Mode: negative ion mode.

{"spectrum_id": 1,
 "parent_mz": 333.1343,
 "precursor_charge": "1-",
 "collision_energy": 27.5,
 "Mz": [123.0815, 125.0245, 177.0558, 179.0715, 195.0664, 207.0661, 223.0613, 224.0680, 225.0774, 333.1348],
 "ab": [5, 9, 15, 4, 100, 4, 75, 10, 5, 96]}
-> Fragment formulas: 223.0613 C11H11O5-, 195.0664 C10H11O4-, 177.0558 C10H9O3-. C18H21O6-; most likely C18H22O6 as [M-H]-. No structure assigned. Estimated probability 0.80.

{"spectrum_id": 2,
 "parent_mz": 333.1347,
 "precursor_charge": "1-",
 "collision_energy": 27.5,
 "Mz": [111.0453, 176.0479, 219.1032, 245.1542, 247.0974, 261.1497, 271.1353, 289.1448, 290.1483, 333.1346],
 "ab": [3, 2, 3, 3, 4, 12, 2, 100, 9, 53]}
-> Main product ions: 289.1448 C17H21O4-, 261.1497 C16H21O3-. C18H21O6-; most likely C18H22O6 as [M-H]-. No structure assigned. Estimated probability 0.97.

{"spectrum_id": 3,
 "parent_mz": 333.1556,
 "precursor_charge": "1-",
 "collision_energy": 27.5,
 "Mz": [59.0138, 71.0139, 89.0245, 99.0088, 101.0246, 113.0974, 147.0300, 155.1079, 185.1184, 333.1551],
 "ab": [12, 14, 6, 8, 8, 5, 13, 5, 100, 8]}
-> Main product ions: 185.1184 C10H17O3-, 71.0139 C3H3O2-. Level 4: C15H26O8 | [M-H]-.

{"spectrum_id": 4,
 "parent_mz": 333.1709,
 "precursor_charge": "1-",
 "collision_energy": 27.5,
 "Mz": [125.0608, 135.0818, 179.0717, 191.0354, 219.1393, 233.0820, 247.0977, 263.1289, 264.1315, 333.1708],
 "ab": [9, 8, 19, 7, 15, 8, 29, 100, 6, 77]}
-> Main product ions: 263.1289 C15H19O4-, 247.0977 C14H15O4-, 219.1393 C14H19O2-, 179.0717 C10H11O3-. C19H25O5-; most likely C19H26O5 as [M-H]-. No structure assigned. Estimated probability 0.98.

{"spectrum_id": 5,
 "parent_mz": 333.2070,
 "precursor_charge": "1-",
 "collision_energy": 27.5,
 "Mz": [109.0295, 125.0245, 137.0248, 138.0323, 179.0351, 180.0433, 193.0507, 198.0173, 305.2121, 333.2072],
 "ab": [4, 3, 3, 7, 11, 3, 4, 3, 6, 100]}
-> Assigned ions: 305.2121 C19H29O3-, 179.0351 C9H7O4-. C20H29O4-; most likely C20H30O4 as [M-H]-. No structure assigned. Likely class: Organooxygen compounds. Estimated probability 0.99.
Candidates for C20H30O4 [M-H]-, with the chance of each: CCCCC=CCCCCCCCC1=C(O)C(=O)C(C)=C(O)C1=O (in silico) 18%; CCCCC=CCCCCCCCC1=C(O)C(=O)C=C(OC)C1=O 6%; CCCCCCC=CCCCCCCC1=C(O)C(=O)C=C(O)C1=O 3%; other 73%

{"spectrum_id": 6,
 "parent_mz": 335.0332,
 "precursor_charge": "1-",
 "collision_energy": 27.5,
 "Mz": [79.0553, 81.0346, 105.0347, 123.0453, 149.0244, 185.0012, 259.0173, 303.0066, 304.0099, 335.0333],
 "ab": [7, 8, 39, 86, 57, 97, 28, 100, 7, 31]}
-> Assigned ions: 303.0066 C15H8ClO5-, 185.0012 C8H6ClO3-. The ion is C16H12ClO6-. Likely class: Benzene and substituted derivatives. Estimated probability 1.00.

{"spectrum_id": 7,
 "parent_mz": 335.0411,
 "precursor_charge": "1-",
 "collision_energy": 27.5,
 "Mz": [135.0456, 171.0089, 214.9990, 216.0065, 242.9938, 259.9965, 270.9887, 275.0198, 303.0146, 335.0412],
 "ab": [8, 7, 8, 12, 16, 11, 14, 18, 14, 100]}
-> Peaks explained: 275.0198 C13H7O7-, 135.0456 C8H7O2-. The ion is C15H11O9-. Estimated probability 1.00.

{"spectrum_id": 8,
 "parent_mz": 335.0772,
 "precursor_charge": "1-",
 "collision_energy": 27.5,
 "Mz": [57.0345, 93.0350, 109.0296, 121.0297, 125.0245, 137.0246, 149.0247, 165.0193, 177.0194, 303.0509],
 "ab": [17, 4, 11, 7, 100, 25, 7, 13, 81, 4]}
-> Peaks explained: 177.0194 C9H5O4-, 165.0193 C8H5O4-, 137.0246 C7H5O3-, 125.0245 C6H5O3-, 109.0296 C6H5O2-, 57.0345 C3H5O-. C16H15O8-; most likely C16H16O8 as [M-H]-. No structure assigned. Estimated probability 0.99.

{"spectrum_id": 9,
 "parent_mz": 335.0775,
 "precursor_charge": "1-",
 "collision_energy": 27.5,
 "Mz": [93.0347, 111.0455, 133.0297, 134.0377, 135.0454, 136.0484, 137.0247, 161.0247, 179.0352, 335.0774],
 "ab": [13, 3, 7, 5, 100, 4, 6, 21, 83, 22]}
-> Fragment formulas: 179.0352 C9H7O4-, 161.0247 C9H5O3-, 135.0454 C8H7O2-. C16H15O8-; most likely C16H16O8 as [M-H]-. No structure assigned. Likely class: Cinnamic acids and derivatives. Estimated probability 1.00.
Candidates for C16H16O8 [M-H]-, with the chance of each: Dattelic acid, O=C(C=Cc1ccc(O)c(O)c1)OC1CC(C(=O)O)=CC(O)C1O 30%; O=C(C=Cc1ccc(O)c(O)c1)OC12CC(O)C(O)C(C1)OC2=O 10%; 3-Caffeoylquinic acid lactone, O=C(C=Cc1ccc(O)c(O)c1)OC1CC2(O)CC(OC2=O)C1O 5%; 4-o-caffeoylshikimic acid, O=C(C=Cc1ccc(O)c(O)c1)OC1C(O)C=C(C(=O)O)CC1O 5%; O=C(C=Cc1ccc(O)c(O)c1)OC1CC2(O)CC(O)C1OC2=O 4%; other 46%

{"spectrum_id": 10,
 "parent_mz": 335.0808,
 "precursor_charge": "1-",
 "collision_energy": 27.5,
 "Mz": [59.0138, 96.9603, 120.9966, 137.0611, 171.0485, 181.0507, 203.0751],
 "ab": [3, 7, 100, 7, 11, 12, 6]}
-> Peaks explained: 181.0507 C9H9O4-, 171.0485 C8H11O2S-, 137.0611 C8H9O2-, 120.9966 C3H5O3S-. Formula only (level 4): C13H20O8S, [M-H]-.

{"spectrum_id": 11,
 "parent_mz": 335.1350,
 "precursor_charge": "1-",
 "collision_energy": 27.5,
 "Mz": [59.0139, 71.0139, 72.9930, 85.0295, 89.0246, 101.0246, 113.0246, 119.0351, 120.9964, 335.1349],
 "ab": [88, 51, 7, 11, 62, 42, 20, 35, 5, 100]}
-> Assigned ions: 89.0246 C3H5O3-, 71.0139 C3H3O2-, 59.0139 C2H3O2-. The ion is C14H23O9-. Estimated probability 1.00.

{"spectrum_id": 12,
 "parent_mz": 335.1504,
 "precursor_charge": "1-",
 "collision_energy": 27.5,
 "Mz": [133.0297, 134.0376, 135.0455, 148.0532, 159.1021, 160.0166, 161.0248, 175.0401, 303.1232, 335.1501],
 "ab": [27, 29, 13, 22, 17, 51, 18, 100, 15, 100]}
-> Fragment formulas: 175.0401 C10H7O3-, 133.0297 C8H5O2-. C18H23O6-; most likely C18H24O6 as [M-H]-. No structure assigned. Likely class: Cinnamic acids and derivatives. Estimated probability 0.99.

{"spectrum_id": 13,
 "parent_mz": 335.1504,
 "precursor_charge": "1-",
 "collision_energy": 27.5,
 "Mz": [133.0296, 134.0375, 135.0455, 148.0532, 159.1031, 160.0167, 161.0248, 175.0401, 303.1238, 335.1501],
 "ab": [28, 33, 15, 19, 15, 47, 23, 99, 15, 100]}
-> Peaks explained: 175.0401 C10H7O3-, 133.0296 C8H5O2-. C18H23O6-; most likely C18H24O6 as [M-H]-. No structure assigned. Likely class: Cinnamic acids and derivatives. Estimated probability 0.99.

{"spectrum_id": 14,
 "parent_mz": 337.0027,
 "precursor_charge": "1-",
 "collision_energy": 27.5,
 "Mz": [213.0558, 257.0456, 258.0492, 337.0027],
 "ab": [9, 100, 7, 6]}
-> Peaks explained: 257.0456 C14H9O5-, 213.0558 C13H9O3-. C14H9O8S-; most likely C14H10O8S as [M-H]-. No structure assigned. Estimated probability 1.00.
Candidates for C14H10O8S [M-H]-, with the chance of each: Alternariol 5-O-sulfate, Cc1cc(O)cc2oc(=O)c3c(O)cc(OS(=O)(=O)O)cc3c12 13%; Cc1cc(O)c2c(=O)c3c(O)cc(OS(=O)(=O)O)cc3cc-2o1 9%; other 78%

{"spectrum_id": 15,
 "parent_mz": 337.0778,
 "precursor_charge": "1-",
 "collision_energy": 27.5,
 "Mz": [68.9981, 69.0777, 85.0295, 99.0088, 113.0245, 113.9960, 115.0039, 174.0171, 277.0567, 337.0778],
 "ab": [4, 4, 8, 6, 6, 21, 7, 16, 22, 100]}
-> Characteristic ions: 113.0245 hexuronic-acid or hexose ring fragment. [M-H]- of ascorbyl glucoside (C12H18O11); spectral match. O=C1OC(C(O)CO)C(O)=C1OC1OC(CO)C(O)C(O)C1O A positional isomer or stereoisomer could give the same spectrum. (Fatty Acyls).

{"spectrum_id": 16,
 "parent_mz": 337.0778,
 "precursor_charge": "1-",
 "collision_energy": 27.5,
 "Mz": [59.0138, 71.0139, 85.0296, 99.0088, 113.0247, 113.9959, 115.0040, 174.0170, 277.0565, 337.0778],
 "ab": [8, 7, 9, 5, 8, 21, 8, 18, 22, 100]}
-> Main product ions: 277.0565 C10H13O9-, 85.0296 C4H5O2-, 59.0138 C2H3O2-. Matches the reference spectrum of ascorbyl glucoside. Formula C12H18O11, ion [M-H]-, structure C1(OC2=C(O)C(C(O)CO)OC2=O)OC(CO)C(O)C(O)C1O. Isomers are not excluded. (Lipids and lipid-like molecules > Fatty Acyls).

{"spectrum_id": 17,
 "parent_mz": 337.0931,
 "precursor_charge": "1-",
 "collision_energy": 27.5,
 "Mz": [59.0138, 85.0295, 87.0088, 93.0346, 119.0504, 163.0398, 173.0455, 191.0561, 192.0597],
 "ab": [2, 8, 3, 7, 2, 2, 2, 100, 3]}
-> Fragments: 191.0561 C7H11O6-, 163.0398 C9H7O3-, 93.0346 C6H5O-. C16H18O8, [M-H]-: 1,3,4-trihydroxy-5-[(E)-3-(4-hydroxyphenyl)prop-2-enoyl]oxycyclohexane-1-carboxylic acid or an isomer (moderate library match). O=C(C=Cc1ccc(O)cc1)OC1CC(O)(C(=O)O)CC(O)C1O. Compound class: Organic oxygen compounds > Organooxygen compounds.

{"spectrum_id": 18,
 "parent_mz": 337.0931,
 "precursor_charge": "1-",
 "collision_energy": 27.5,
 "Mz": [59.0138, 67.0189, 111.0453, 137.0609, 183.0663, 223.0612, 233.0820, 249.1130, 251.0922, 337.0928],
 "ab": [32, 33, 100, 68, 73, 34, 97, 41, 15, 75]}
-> Fragment formulas: 249.1130 C14H17O4-, 233.0820 C13H13O4-, 223.0612 C11H11O5-, 183.0663 C9H11O4-, 137.0609 C8H9O2-, 111.0453 C6H7O2-. C16H17O8-; most likely C16H18O8 as [M-H]-. No structure assigned. Estimated probability 0.99.

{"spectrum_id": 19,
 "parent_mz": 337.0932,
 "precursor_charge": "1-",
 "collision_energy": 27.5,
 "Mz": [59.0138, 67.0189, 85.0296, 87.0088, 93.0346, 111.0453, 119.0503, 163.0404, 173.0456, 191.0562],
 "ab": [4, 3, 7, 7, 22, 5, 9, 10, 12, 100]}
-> Main product ions: 191.0562 C7H11O6-, 173.0456 C7H9O5-, 93.0346 C6H5O-. Tentative: 1,3,4-trihydroxy-5-[(E)-3-(4-hydroxyphenyl)prop-2-enoyl]oxycyclohexane-1-carboxylic acid (C16H18O8, [M-H]-), O=C(C=Cc1ccc(O)cc1)OC1CC(O)(C(=O)O)CC(O)C1O, or a close isomer. Class: Organooxygen compounds.

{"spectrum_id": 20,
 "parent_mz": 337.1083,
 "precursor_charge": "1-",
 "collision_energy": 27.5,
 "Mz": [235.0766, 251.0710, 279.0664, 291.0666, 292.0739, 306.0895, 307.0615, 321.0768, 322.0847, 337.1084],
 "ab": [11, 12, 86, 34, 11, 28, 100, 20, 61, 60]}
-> Fragment formulas: 321.0768 C19H13O5-, 307.0615 C18H11O5-, 291.0666 C18H11O4-, 279.0664 C17H11O4-, 251.0710 C16H11O3-, 235.0766 C16H11O2-. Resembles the [M-H]- spectrum of 3-(3,4-dimethoxyphenyl)-6-hydroxy-4-methyl-2H-chromen-2-one (COc1ccc(-c2c(C)c3cc(O)ccc3oc2=O)cc1OC, m/z 311.0925); the precursor differs by +C2H2. That gives C20H18O5 ([M-H]-). Treat the relationship as a lead only.

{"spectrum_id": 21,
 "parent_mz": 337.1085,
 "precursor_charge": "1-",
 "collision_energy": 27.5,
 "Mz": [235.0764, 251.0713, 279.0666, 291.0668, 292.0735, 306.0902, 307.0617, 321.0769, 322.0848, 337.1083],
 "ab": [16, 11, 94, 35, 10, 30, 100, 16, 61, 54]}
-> Fragment formulas: 307.0617 C18H11O5-, 279.0666 C17H11O4-. C20H17O5-; most likely C20H18O5 as [M-H]-. No structure assigned. Estimated probability 0.99.

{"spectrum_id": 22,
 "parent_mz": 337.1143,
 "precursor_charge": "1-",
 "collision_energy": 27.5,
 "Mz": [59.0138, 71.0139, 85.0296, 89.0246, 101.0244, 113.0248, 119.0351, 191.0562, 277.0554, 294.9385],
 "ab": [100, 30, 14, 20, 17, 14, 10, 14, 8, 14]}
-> Fragments: 89.0246 C3H5O3-, 71.0139 C3H3O2-, 59.0138 C2H3O2-. The ion is C13H21O10-. Estimated probability 0.97.

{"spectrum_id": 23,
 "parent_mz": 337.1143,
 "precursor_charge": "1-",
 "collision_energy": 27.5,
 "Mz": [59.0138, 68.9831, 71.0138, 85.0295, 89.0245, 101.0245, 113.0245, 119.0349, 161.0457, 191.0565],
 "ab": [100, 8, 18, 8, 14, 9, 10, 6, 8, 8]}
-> Fragment formulas: 113.0245 C5H5O3-, 89.0245 C3H5O3-, 71.0138 C3H3O2-, 59.0138 C2H3O2-. The ion is C13H21O10-. Estimated probability 0.97.

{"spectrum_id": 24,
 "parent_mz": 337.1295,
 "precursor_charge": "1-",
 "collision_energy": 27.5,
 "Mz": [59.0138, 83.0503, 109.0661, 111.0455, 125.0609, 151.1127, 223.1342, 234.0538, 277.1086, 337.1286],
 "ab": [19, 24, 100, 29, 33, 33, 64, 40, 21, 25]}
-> Peaks explained: 223.1342 C13H19O3-, 151.1127 C10H15O-, 109.0661 C7H9O-. Ion formula probably C17H21O7-. Estimated probability 0.80.

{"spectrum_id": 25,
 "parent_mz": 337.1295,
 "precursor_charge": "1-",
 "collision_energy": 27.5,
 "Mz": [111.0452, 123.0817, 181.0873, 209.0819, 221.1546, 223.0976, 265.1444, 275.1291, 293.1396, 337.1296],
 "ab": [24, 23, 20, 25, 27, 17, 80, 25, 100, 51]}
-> Fragment formulas: 293.1396 C16H21O5-, 265.1444 C15H21O4-, 221.1546 C14H21O2-. Ion formula probably C17H21O7-. Estimated probability 0.89.

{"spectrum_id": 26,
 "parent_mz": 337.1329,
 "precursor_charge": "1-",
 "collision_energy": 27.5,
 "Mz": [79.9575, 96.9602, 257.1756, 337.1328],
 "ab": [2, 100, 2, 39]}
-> C14H25O7S-; most likely C14H26O7S as [M-H]-. No structure assigned. Estimated probability 0.99.

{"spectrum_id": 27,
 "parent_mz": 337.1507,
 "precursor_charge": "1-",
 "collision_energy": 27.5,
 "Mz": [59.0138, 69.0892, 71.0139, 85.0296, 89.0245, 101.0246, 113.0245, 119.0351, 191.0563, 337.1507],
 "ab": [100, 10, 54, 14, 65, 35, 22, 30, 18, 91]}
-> C14H25O9-; most likely C14H26O9 as [M-H]-. No structure assigned. Estimated probability 0.97.

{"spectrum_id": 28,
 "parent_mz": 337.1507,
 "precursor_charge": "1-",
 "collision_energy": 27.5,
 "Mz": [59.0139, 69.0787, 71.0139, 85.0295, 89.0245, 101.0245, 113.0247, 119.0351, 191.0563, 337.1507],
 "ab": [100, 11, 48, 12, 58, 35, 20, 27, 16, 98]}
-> Main product ions: 101.0245 C4H5O3-, 89.0245 C3H5O3-, 71.0139 C3H3O2-, 59.0139 C2H3O2-. C14H25O9-; most likely C14H26O9 as [M-H]-. No structure assigned. Estimated probability 0.97.

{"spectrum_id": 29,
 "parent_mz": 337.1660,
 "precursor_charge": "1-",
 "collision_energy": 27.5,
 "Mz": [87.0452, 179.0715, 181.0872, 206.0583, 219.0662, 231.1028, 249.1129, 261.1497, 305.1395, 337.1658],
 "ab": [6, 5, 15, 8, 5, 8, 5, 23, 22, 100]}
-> Fragment formulas: 305.1395 C17H21O5-, 261.1497 C16H21O3-, 181.0872 C10H13O3-. The ion is C18H25O6-. Estimated probability 0.99.

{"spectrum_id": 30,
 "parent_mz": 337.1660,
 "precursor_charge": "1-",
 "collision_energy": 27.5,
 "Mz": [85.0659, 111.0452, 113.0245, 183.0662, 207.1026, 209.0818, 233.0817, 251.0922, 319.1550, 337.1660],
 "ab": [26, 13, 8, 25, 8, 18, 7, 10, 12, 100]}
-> Peaks explained: 209.0818 C11H13O4-, 183.0662 C9H11O4-, 111.0452 C6H7O2-, 85.0659 C5H9O-. The ion is C18H25O6-. Estimated probability 0.98.

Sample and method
Study organism: Callistemon rigidus
Instrument: Q Exactive
Dataset: Reference metabolome of Callistemon rigidus, several tissues, redundant spectra removed
